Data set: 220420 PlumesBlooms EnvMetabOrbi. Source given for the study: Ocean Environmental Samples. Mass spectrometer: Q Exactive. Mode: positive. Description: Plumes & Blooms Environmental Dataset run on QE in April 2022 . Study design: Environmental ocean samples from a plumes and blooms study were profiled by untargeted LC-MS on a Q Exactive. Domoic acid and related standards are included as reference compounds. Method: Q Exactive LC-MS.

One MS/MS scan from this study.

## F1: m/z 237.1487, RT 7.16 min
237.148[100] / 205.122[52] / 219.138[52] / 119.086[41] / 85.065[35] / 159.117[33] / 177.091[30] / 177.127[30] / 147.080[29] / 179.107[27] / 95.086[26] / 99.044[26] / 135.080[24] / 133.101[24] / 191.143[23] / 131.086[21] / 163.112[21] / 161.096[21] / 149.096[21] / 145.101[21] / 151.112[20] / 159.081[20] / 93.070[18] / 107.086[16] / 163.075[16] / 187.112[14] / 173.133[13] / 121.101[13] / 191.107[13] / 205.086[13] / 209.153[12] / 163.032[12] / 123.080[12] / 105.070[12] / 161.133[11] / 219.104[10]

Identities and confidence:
F1 (237.1487): Composition C14H21O3+; not identified further.
Peak assignments: 85.065: C5H9O+; 93.070: C7H9+; 95.086: C7H11+; 99.044: C5H7O2+; 105.070: C8H9+; 107.086: C8H11+; 119.086: C9H11+; 121.101: C9H13+; 123.080: C8H11O+; 131.086: C10H11+; 133.101: C10H13+; 135.080: C9H11O+; 145.101: C11H13+; 147.080: C10H11O+; 149.096: C10H13O+; 151.112: C10H15O+; 159.081: C11H11O+; 159.117: C12H15+; 161.096: C11H13O+; 161.133: C12H17+; 163.075: C10H11O2+; 163.112: C11H15O+; 173.133: C13H17+; 177.091: C11H13O2+; 177.127: C12H17O+; 179.107: C11H15O2+; 187.112: C13H15O+; 191.107: C12H15O2+; 191.143: C13H19O+; 205.122: C13H17O2+; 209.153: C13H21O2+; 219.138: C14H19O2+; 237.148: C14H21O3+ precursor
